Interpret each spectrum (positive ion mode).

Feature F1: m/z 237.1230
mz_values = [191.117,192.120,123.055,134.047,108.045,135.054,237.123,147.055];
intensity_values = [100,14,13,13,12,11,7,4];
annotation = ["C11H15N2O+ (CH2O2 lost)","","C6H7N2O+","","C6H6NO+","C7H7N2O+","precursor","C8H7N2O+ (C4H10O2 lost)"]
C12H17N2O3+; most likely C12H16N2O3 as [M+H]+. No structure assigned. Class: Carboxylic acids and derivatives. Elutes at 2.9 min.
Candidates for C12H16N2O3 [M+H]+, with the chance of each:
- 4-methyl-2-(pyridine-3-carbonylamino)pentanoic acid, CC(C)CC(NC(=O)c1cccnc1)C(=O)O, p=25%
- 3-methyl-2-(pyridine-3-carbonylamino)pentanoic acid, CCC(C)C(NC(=O)c1cccnc1)C(=O)O (in silico), p=5%
- none of these, p=70%

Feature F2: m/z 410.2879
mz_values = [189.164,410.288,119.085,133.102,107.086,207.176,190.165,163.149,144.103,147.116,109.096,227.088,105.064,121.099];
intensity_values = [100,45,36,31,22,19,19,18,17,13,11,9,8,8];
annotation = ["C14H21+","precursor","C9H11+","C10H13+","C8H11+","","","C12H19+","","C11H15+","","","",""]
The ion is C23H40NO5+. Elutes at 5.1 min.

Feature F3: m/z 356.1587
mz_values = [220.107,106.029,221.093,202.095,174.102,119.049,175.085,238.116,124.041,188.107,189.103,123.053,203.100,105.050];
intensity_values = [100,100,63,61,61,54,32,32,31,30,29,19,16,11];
annotation = ["C11H14N3O2+","C6H4NO+","C11H13N2O3+","","C10H12N3+","C8H7O+","C10H11N2O+","","","C12H14NO+","C11H13N2O+","","",""]
C19H22N3O4+; most likely C19H21N3O4 as [M+H]+. No structure assigned. Elutes at 3.0 min.

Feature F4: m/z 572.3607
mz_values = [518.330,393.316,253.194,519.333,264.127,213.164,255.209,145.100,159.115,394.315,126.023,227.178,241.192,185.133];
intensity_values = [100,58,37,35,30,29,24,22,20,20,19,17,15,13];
annotation = ["C30H48NO4S+ (3 H2O lost)","","C19H25+","","C11H22NO4S+","C16H21+","C19H27+","C11H13+","","","","C17H23+","","C14H17+"]
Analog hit: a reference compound | CC(CCC(O)C(C)C(=O)NCCS(=O)(=O)O)C1CCC2C3C(O)CC4CC(O)CCC4(C)C3CC(O)C12C | [M+H-H2O]+ | delta +16.0313 | +CH4. Ion formula C30H54NO7S+. The scaffold is a hypothesis. Elutes at 5.1 min.

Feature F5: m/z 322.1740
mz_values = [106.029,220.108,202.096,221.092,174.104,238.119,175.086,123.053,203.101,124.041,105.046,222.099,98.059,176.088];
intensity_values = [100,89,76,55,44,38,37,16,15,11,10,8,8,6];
annotation = ["C6H4NO+","C11H14N3O2+","C11H12N3O+","C11H13N2O3+","","C11H16N3O3+ (C5H8O lost)","C10H11N2O+","","","","C6H5N2+","","C5H8NO+",""]
C16H24N3O4+; most likely C16H23N3O4 as [M+H]+. No structure assigned. Elutes at 2.6 min.

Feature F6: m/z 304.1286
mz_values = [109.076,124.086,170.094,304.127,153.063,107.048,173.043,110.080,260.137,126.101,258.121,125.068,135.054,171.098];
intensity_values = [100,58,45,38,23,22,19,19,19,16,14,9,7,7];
annotation = ["C6H9N2+","C6H10N3+","","precursor","","C7H7O+","","","C14H18N3O2+ (CO2 lost)","C6H12N3+","C14H16N3O2+ (CH2O2 lost)","","C7H7N2O+",""]
The ion is C15H18N3O4+. Elutes at 0.5 min.

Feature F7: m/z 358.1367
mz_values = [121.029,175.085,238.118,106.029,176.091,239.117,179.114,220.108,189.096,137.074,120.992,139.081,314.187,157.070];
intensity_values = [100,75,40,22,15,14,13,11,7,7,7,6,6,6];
annotation = ["C7H5O2+","C10H11N2O+","C11H16N3O3+","C6H4NO+","C7H14NO4+","C15H15N2O+","","C11H14N3O2+","","","","","",""]
C18H20N3O5+; most likely C18H19N3O5 as [M+H]+. No structure assigned. Elutes at 2.4 min.

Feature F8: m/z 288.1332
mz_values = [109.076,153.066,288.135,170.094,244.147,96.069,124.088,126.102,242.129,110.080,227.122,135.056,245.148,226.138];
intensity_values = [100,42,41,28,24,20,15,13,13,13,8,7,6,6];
annotation = ["C6H9N2+","C7H9N2O2+","precursor","","","","","C6H12N3+","C14H16N3O+ (CH2O2 lost)","","","C7H7N2O+","",""]
The ion is C15H18N3O3+. Elutes at 1.1 min.

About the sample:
Source given for the study: animalia
Acquired on: maXis
Preparation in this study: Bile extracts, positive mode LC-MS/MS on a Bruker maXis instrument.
Method: positive mode LC-MS/MS, maXis
Material: bile
Dataset: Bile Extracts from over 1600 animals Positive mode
